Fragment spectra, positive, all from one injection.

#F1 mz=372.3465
91.0527,41
116.0752,32
167.1060,42 C10H15O2+
227.1240,33
242.2609,32
243.1544,33
245.2200,25
252.7910,31
268.2623,202 C17H34NO+ (loss of C5H12O2)
270.2725,61
277.2890,24 C20H37+ (loss of C2H9NO3)
283.2614,575 C18H35O2+ (loss of C4H11NO)
284.2668,160
307.1751,43
313.3319,43
325.2012,23
326.3396,27 C21H44NO+ (loss of CH2O2)
333.2350,51
354.3152,38
355.2262,35
357.2641,34
372.3435,999 precursor
Which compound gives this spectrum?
Ion formula C22H46NO3+; adduct and structure open. Confidence 0.90. Elutes at 6.5 min.

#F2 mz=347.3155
83.0874,62
85.1011,91 C6H13+
89.0591,279
90.0635,57
107.0717,94
111.1191,61
133.0879,458
141.1659,78
151.0960,999 C6H15O4+ (loss of C14H28)
152.0975,97
173.1207,67
175.1552,59
197.2222,210
241.2480,77
267.2232,56
285.2906,47
293.2119,41
305.2031,42
311.2314,80
330.2685,61
345.2553,44
347.3152,453 precursor
Annotation?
Likely formula C20H42O4 ([M+H]+, ion C20H43O4+). Confidence 0.96. Elutes at 6.7 min.
Possible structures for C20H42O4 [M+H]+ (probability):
- 2-[2-(2-tetradecoxyethoxy)ethoxy]ethanol, CCCCCCCCCCCCCCOCCOCCOCCO, p=0.44
- 1-[2-[2-(2-hexoxyethoxy)ethoxy]ethoxy]octane, CCCCCCCCOCCOCCOCCOCCCCCC, p=0.03
- 2-[2-(2-tetradecan-5-yloxyethoxy)ethoxy]ethanol, CCCCCCCCCC(CCCC)OCCOCCOCCO, p=0.03
- something else, p=0.50

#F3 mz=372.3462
76.0377,17
90.0948,13
95.0835,12
109.0294,14
116.1065,18
121.0667,16
121.0995,13
139.0387,21
163.0736,11
167.0753,20
193.1237,16
235.1367,17
247.2114,10
259.1488,13
268.2625,105 C17H34NO+ (loss of C5H12O2)
283.2646,887 C18H35O2+ (loss of C4H11NO)
284.2660,176
310.2850,15
370.3340,13
372.3467,999 precursor
Which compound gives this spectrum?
Ion formula C22H46NO3+; adduct and structure open. Confidence 0.98. Elutes at 6.5 min.
Possible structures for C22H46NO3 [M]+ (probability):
- 2-hexadecanoyloxyethyl-(2-hydroxyethyl)-dimethylazanium, CCCCCCCCCCCCCCCC(=O)OCC[N+](C)(C)CCO, p=0.30
- something else, p=0.70

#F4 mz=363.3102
89.0602,199
91.0809,20
97.1001,83
99.1148,33
107.0733,61
108.0787,35
117.0907,19
127.1515,19
133.0850,340
169.1911,21
177.1143,121
178.1195,16
195.1227,997 C8H19O5+ (loss of C12H24)
196.1269,123
213.2213,45 C14H29O+ (loss of C6H14O4)
217.1481,25
221.1511,25
257.2468,88 C16H33O2+ (loss of C4H10O3)
258.2547,17
267.2065,18
303.2186,32
363.3117,999 precursor
Identity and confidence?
Level 3: C20H42O5 | [M+H]+ | 3,6,9,12-Tetraoxatetracosan-1-ol or isomer | CCCCCCCCCCCCOCCOCCOCCOCCO Chain isomers are possible. Elutes at 6.7 min.

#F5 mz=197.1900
95.0859,871 C7H11+ (loss of C6H14O)
96.0938,332
97.0986,613
109.1004,44 C8H13+ (loss of C5H12O)
111.1169,211 C8H15+ (loss of C5H10O)
123.1155,168 C9H15+ (loss of C4H10O)
131.0021,77
137.1348,139
179.1794,999 C13H23+ (loss of H2O)
180.0773,55
181.1211,361
181.2027,117
197.1905,521 precursor
Best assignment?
Ion formula C13H25O+; adduct and structure open. Confidence 1.00. Elutes at 6.6 min.

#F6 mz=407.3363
85.1016,46 C6H13+
89.0637,28
111.1159,28 C8H15+
113.1286,28
117.0855,21
133.0855,402
134.0823,23
151.0897,31
161.1220,23
177.1111,165
195.1181,39
213.2211,62
216.1460,25
221.1383,82
239.1502,532 C10H23O6+ (loss of C12H24)
240.1494,56
257.2490,58
258.2478,25
301.2753,29
319.2663,23
364.2871,24
407.3365,999 precursor
Best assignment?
Tentative: Laureth-5 (C22H46O6, [M+H]+), CCCCCCCCCCCCOCCOCCOCCOCCOCCO, or a close isomer. The spectrum does not place double bonds or branches. Class: Organic oxygen compounds / Organooxygen compounds. Elutes at 6.7 min.

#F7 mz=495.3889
89.0595,154 C4H9O2+
117.0918,96 C6H13O2+
133.0867,469 C6H13O3+
169.1937,44 C12H25+
177.1116,309 C8H17O4+
213.2203,69 C14H29O+
221.1386,125 C10H21O5+
239.1522,87
257.2459,258 C16H33O2+
258.2470,29
265.1680,49
283.1765,37 C12H27O7+
301.2726,139 C18H37O3+ (loss of C8H18O5)
302.2705,45
327.2003,357 C14H31O8+ (loss of C12H24)
328.2047,61
407.3399,53
413.3236,687 C24H45O5+ (loss of C2H10O3)
414.3291,193
415.3319,58
451.3581,38
495.3889,999 precursor
Annotation?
Likely formula C26H54O8 ([M+H]+, ion C26H55O8+). Class: Organooxygen compounds. Confidence 0.95. Elutes at 6.7 min.
Possible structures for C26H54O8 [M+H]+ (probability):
- Dodecylheptaglycol, CCCCCCCCCCCCOCCOCCOCCOCCOCCOCCOCCO, p=0.30
- something else, p=0.70

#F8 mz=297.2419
97.0675,82
97.0994,57
108.0878,65
123.1143,60
125.0993,130
127.0146,58
135.1174,65 C10H15+ (loss of C8H18O3)
137.1364,94
177.1283,61
180.1522,58
182.1640,62
209.1547,57 C13H21O2+ (loss of C5H12O)
219.2027,65
223.1701,60 C14H23O2+ (loss of C4H10O)
243.2059,66
251.2417,71
263.2440,99
277.2212,85
278.2215,172
279.2313,999 C18H31O2+ (loss of H2O)
280.2373,81
297.2418,303 precursor
Identity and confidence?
Ion formula C18H33O3+; adduct and structure open. Confidence 1.00. Elutes at 6.4 min.

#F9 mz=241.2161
83.0862,61 C6H11+ (loss of C9H18O2)
85.1026,77
97.1022,72 C7H13+ (loss of C8H16O2)
109.1010,73 C8H13+ (loss of C7H16O2)
115.0760,77 C6H11O2+ (loss of C9H18)
125.0986,87
129.0903,63 C7H13O2+ (loss of C8H16)
135.1169,76
139.1114,97 C9H15O+ (loss of C6H14O)
149.1319,105
153.1268,109 C10H17O+ (loss of C5H12O)
157.1219,65 C9H17O2+ (loss of C6H12)
167.1436,93 C11H19O+ (loss of C4H10O)
171.1375,116 C10H19O2+ (loss of C5H10)
181.1596,61 C12H21O+ (loss of C3H8O)
185.1530,76 C11H21O2+ (loss of C4H8)
199.1706,55
205.1947,663 C15H25+ (loss of 2 H2O)
206.1992,95
223.2050,999 C15H27O+ (loss of H2O)
224.2092,155
241.2152,745 precursor
What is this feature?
Likely formula C15H28O2 ([M+H]+, ion C15H29O2+). Confidence 0.94. Elutes at 6.9 min.

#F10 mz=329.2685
93.0709,40
95.0840,48 C7H11+
97.0638,37
97.1032,39
107.0841,98 C8H11+
109.1010,69 C8H13+
111.0811,27
121.1005,93 C9H13+
123.1164,72 C9H15+
135.1171,68 C10H15+ (loss of C9H22O4)
137.1335,70 C10H17+ (loss of C9H20O4)
149.1328,62 C11H17+ (loss of C8H20O4)
163.1472,44 C12H19+ (loss of C7H18O4)
219.2093,461 C16H27+ (loss of C3H10O4)
220.2122,85
237.2206,999 C16H29O+ (loss of C3H8O3)
238.2238,137
255.2310,213 C16H31O2+ (loss of C3H6O2)
256.2324,46
311.2561,297 C19H35O3+ (loss of H2O)
312.2607,86
329.2677,258 precursor
What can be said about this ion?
Ion formula C19H37O4+; adduct and structure open. Confidence 1.00. Elutes at 6.8 min.

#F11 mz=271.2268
81.0734,134
95.0494,182 C6H7O+ (loss of C10H24O2)
95.0860,258 C7H11+ (loss of C9H20O3)
97.1017,352 C7H13+ (loss of C9H18O3)
123.1192,289
151.1492,136
155.1096,136
161.1359,121
189.1622,155 C14H21+ (loss of C2H10O3)
191.1754,176
207.2136,256
208.2109,132
211.2131,145
217.1952,295 C16H25+ (loss of 3 H2O)
224.1695,128
226.2240,147
234.2362,243
235.2041,999 C16H27O+ (loss of 2 H2O)
236.2099,134
253.2160,699 C16H29O2+ (loss of H2O)
255.1697,182
255.2356,142
Annotation?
Ion formula C16H31O3+; adduct and structure open. Confidence 0.96. Elutes at 6.3 min.
Possible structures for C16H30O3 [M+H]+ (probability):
- 8-Oxohexadecanoic acid, CCCCCCCCC(=O)CCCCCCC(=O)O, p=0.10
- 10-keto palmitic acid, CCCCCCC(=O)CCCCCCCCC(=O)O, p=0.05
- 9-Oxohexadecanoic acid, CCCCCCCC(=O)CCCCCCCC(=O)O, p=0.03
- something else, p=0.82

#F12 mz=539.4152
89.0597,201 C4H9O2+
97.1022,48 C7H13+
117.0907,51 C6H13O2+
133.0854,351 C6H13O3+
169.1933,83
177.1106,432 C8H17O4+
213.2203,44 C14H29O+
221.1352,119
239.1466,71 C10H23O6+
257.2460,188 C16H33O2+
265.1592,61
283.1772,97
301.2703,162
309.1914,38 C14H29O7+
327.1997,76 C14H31O8+
371.2269,343 C16H35O9+ (loss of C12H24)
372.2313,47
451.3660,48 C24H51O7+ (loss of C4H8O2)
457.3497,160 C26H49O6+ (loss of C2H10O3)
458.3527,38
495.3752,51
539.4104,999 precursor
Identity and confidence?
Likely formula C28H58O9 ([M+H]+, ion C28H59O9+). Class: Organooxygen compounds. Confidence 0.95. Elutes at 6.6 min.
Possible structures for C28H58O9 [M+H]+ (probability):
- Octaethylene glycol monododecyl ether, CCCCCCCCCCCCOCCOCCOCCOCCOCCOCCOCCOCCO, p=0.50
- something else, p=0.50

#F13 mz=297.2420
93.0715,109
95.0918,94
119.0820,109
121.0995,106
123.0827,121
123.1202,224
127.1009,101
161.1338,94
169.1607,128
183.1378,641 C11H19O2+ (loss of C7H14O)
184.1406,142
195.1345,128
203.1780,91 C15H23+ (loss of C3H10O3)
219.2084,197
251.2366,555 C17H31O+ (loss of CH2O2)
252.2397,99
257.2368,95
263.2386,130
279.2295,999 C18H31O2+ (loss of H2O)
280.2379,150
295.1898,168
297.2445,397 precursor
Annotation?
Ion formula C18H33O3+; adduct and structure open. Confidence 0.99. Elutes at 6.4 min.

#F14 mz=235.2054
91.0523,111
95.0852,85 C7H11+ (loss of C9H16O)
109.1016,84 C8H13+ (loss of C8H14O)
111.0815,111 C7H11O+ (loss of C9H16)
121.1006,176 C9H13+ (loss of C7H14O)
125.0939,103
137.1251,65
161.1303,80
165.0911,141
217.1596,60
217.1939,634 C16H25+ (loss of H2O)
219.2084,80
235.2049,999 precursor
What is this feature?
Ion formula C16H27O+; adduct and structure open. Confidence 0.97. Elutes at 6.8 min.
Possible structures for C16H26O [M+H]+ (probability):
- CC1CC(C)(C)C2=CCC3(C)OC3C2C1(C)C, p=0.13
- 2-butyl-4-prop-2-enyl-1-oxaspiro[4.5]dec-3-ene, C=CCC1=CC(CCCC)OC12CCCCC2, p=0.10
- 2-butyl-3-prop-2-enyl-1-oxaspiro[4.5]dec-3-ene, C=CCC1=CC2(CCCCC2)OC1CCCC, p=0.10
- CC1=CC(O)CC(CC2CC=C(C)C2(C)C)C1, p=0.08
- something else, p=0.59

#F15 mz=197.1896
80.0608,206
81.0690,369 C6H9+ (loss of C7H16O)
85.1031,115
95.0853,999 C7H11+ (loss of C6H14O)
96.0926,40
97.1016,389 C7H13+ (loss of C6H12O)
99.1134,232
109.0980,538
123.1143,578
197.1875,475 precursor
Annotation?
Ion formula C13H25O+; adduct and structure open. Confidence 1.00. Elutes at 6.7 min.

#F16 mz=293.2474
95.0848,420 C7H11+ (loss of C12H22O2)
109.0994,196
110.1057,53
115.0787,61
121.1063,49
123.1171,101 C9H15+ (loss of C10H18O2)
137.1334,165 C10H17+ (loss of C9H16O2)
147.1141,55
151.1513,57
161.1323,54 C12H17+ (loss of C7H16O2)
167.1134,54
173.1311,109
178.1701,67
179.1455,110
187.1504,68
219.2085,55 C16H27+ (loss of C3H6O2)
223.1689,62 C14H23O2+ (loss of C5H10)
237.1477,54
243.2079,65
261.2222,122 C18H29O+ (loss of CH4O)
275.1986,52
293.2473,999 precursor
What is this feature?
Ion formula C19H33O2+; adduct and structure open. Confidence 0.99. Elutes at 6.8 min.

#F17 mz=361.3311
85.1053,63
89.0601,177
90.0609,46
97.1054,73
107.0729,56
123.0778,56
133.0874,200
151.0962,999 C6H15O4+
152.0948,83
155.1817,81
169.1955,71 C12H25+ (loss of C9H20O4)
211.2412,93 C15H31+ (loss of C6H14O4)
227.1590,63
229.0314,72
235.2068,44
283.2613,89 C18H35O2+ (loss of C3H10O2)
285.2315,52
299.2536,102
300.2617,85
342.2892,44
359.2619,50
361.3314,443 precursor
What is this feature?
Likely formula C21H44O4 ([M+H]+, ion C21H45O4+). Confidence 0.93. Elutes at 7.3 min.
Possible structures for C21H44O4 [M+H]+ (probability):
- 2-[2-(2-pentadecoxyethoxy)ethoxy]ethanol, CCCCCCCCCCCCCCCOCCOCCOCCO, p=0.48
- 1-[2-[2-(2-pentoxyethoxy)ethoxy]ethoxy]decane, CCCCCCCCCCOCCOCCOCCOCCCCC, p=0.04
- something else, p=0.48

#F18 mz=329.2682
93.0696,52 C7H9+
95.0866,40
97.0650,37
97.1019,80 C7H13+
109.1008,35
111.1180,38
121.1015,180 C9H13+
123.1176,85 C9H15+
135.1185,87
137.1326,64 C10H17+ (loss of C9H20O4)
149.1308,39
163.1470,66 C12H19+ (loss of C7H18O4)
177.1615,26
219.2093,484 C16H27+ (loss of C3H10O4)
220.2165,92
237.2216,999 C16H29O+ (loss of C3H8O3)
238.2251,162
255.2321,179 C16H31O2+ (loss of C3H6O2)
256.2369,55
311.2567,374 C19H35O3+ (loss of H2O)
312.2627,101
329.2683,273 precursor
What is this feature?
Ion formula C19H37O4+; adduct and structure open. Confidence 1.00. Elutes at 6.8 min.

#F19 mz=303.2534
75.0435,16 C3H7O2+
95.0859,71 C7H11+
97.1035,44
99.1264,14
107.0931,15
109.1009,84 C8H13+ (loss of C9H22O4)
110.1074,19
111.1208,39
123.1204,54
127.1521,36
159.1433,14
193.1999,20
211.2072,930
212.2098,144
213.2149,26
229.2166,100 C14H29O2+ (loss of C3H6O2)
230.2213,56
235.2043,17
247.2321,18
285.2438,999 C17H33O3+ (loss of H2O)
286.2488,163
303.2553,64 precursor
Which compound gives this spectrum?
C17H34O4, seen as [M+H]+: MG 14:0. Belongs to monoacylglycerol. Elutes at 6.5 min.

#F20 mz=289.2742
89.0597,365
97.0997,55 C7H13+ (loss of C10H24O3)
107.0705,999 C4H11O3+ (loss of C13H26)
107.1349,15
108.0745,46
111.1139,47
113.1316,34
127.1450,47
142.0934,58
203.1154,69
270.9738,19
286.3098,50
287.3079,59
289.2768,236
Annotation?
Likely formula C17H36O3 ([M+H]+, ion C17H37O3+). Confidence 0.96. Elutes at 7.1 min.
Possible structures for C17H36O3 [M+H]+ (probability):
- 2-(2-tridecoxyethoxy)ethanol, CCCCCCCCCCCCCOCCOCCO, p=0.39
- 2-[2-(11-methyldodecoxy)ethoxy]ethanol, CC(C)CCCCCCCCCCOCCOCCO, p=0.04
- something else, p=0.57

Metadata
Organism or sample type: Homo sapiens
Mass spectrometer: maXis
Preparation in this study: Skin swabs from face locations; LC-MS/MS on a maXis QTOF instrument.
This injection: time: day 1, 24 hours after first use; treatment: Colgate facial cleanser; material: facial skin swab
Data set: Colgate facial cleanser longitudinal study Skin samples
